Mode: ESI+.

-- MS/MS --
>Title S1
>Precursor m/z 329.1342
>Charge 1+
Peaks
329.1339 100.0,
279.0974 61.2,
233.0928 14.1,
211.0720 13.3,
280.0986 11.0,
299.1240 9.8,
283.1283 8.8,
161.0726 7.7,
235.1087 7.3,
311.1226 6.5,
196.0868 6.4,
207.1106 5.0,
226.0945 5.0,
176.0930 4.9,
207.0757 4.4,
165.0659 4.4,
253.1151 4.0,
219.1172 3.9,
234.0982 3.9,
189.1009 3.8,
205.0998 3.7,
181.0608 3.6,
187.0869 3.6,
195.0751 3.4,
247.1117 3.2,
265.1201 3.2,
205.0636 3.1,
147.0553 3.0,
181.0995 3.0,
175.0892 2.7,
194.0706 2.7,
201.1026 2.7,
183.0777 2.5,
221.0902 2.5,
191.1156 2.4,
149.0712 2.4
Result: C14H21N2O7+; most likely C14H20N2O7 as [M+H]+. No structure assigned. Observed at 146 s.
Structure candidates for C14H20N2O7 [M+H]+, most likely first: CC=C(NC1=C(OC)C(=NCC(=O)O)CC(O)(CO)C1)C(=O)O 21%; COC1=C(NC(C(=O)O)C(C)O)C=C(CO)CC1=NCC(=O)O (in silico) 7%; something else 72%
Peaks: 147.0553: C8H7N2O+; 165.0659: C8H9N2O2+; 181.0608: C8H9N2O3+; 187.0869: C11H11N2O+; 189.1009: C11H13N2O+; 195.0751: C9H11N2O3+; 201.1026: C12H13N2O+; 207.0757: C10H11N2O3+; 211.0720: C9H11N2O4+; 221.0902: C11H13N2O3+; 233.0928: C12H13N2O3+ (C2H8O4 lost); 235.1087: C12H15N2O3+ (C2H6O4 lost); 279.0974: C13H15N2O5+ (CH6O2 lost); 283.1283: C13H19N2O5+ (CH2O2 lost); 299.1240: C13H19N2O6+ (CH2O lost); 311.1226: C14H19N2O6+ (H2O lost); 329.1339: C14H21N2O7+ precursor

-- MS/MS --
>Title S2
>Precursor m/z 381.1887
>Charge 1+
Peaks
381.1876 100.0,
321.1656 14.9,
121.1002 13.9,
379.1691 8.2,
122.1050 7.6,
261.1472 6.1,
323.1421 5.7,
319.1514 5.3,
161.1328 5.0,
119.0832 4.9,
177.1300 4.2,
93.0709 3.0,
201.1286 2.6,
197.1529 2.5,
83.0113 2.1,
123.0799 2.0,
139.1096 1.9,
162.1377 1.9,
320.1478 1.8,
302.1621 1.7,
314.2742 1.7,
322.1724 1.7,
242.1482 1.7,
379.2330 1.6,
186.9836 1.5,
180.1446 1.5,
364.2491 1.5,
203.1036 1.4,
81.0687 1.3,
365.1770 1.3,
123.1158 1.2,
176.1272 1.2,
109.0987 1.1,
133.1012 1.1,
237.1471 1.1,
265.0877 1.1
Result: C18H30NaO7+; most likely C18H30O7 as [M+Na]+. No structure assigned. Observed at 283 s.
Structure candidates for C18H30O7 [M+Na]+, most likely first: 2-[6-(2,4-diacetyloxybutyl)-3-methyloxan-2-yl]ethyl acetate, CC(=O)OCCC(CC1CCC(C)C(CCOC(C)=O)O1)OC(C)=O 15%; something else 85%
Peaks: 81.0687: C6H9+; 121.1002: C9H13+; 123.0799: C8H11O+; 123.1158: C9H15+; 133.1012: C10H13+; 139.1096: C7H16NaO+; 161.1328: C12H17+; 186.9836: C4H4NaO7+; 197.1529: C12H21O2+; 203.1036: C11H16NaO2+; 321.1656: C16H26NaO5+ (C2H4O2 lost); 381.1876: C18H30NaO7+ precursor

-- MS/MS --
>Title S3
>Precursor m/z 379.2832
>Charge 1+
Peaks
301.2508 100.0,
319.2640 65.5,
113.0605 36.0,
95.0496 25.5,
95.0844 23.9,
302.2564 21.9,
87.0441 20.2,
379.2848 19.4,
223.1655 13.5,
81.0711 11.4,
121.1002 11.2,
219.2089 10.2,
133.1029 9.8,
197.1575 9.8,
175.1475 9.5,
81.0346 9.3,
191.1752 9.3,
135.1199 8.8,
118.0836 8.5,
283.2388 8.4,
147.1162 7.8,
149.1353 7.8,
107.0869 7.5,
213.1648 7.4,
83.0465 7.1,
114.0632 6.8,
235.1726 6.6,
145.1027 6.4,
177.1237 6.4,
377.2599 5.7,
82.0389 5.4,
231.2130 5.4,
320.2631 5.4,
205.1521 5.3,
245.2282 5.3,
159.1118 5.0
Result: The ion is C23H39O4+. Observed at 430 s.
Peaks: 87.0441: C4H7O2+; 95.0496: C6H7O+; 95.0844: C7H11+; 113.0605: C6H9O2+; 121.1002: C9H13+; 147.1162: C11H15+; 175.1475: C13H19+; 219.2089: C16H27+; 301.2508: C21H33O+ (C2H6O3 lost); 319.2640: C21H35O2+ (C2H4O2 lost); 379.2848: C23H39O4+ precursor

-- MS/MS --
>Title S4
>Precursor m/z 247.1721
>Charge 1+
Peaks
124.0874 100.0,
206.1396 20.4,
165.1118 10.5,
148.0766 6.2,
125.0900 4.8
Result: The ion is C16H23O2+. Observed at 594 s.

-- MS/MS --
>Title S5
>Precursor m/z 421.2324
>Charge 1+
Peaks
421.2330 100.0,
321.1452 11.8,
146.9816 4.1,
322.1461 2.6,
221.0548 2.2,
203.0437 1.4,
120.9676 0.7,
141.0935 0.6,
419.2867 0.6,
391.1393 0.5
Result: [M+Na]+, C18H39O7P, CCCCOCCOP(=O)(OCCOCCCC)OCCOCCCC, Tri(butoxyethyl)phosphate [level 2]. Observed at 620 s.
Peaks: 120.9676: C2H2O4P+; 146.9816: C2H5NaO4P+; 203.0437: C6H13NaO4P+; 221.0548: C6H15NaO5P+; 421.2330: C18H39NaO7P+ precursor

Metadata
Organism or sample type: Homo sapiens
MS platform: maXis
Study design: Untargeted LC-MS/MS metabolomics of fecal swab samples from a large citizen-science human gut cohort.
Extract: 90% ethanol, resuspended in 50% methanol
Material: feces
Clinical group: unhealthy (not otherwise specified)
Data set: AmericanGut3K dataset
Accession: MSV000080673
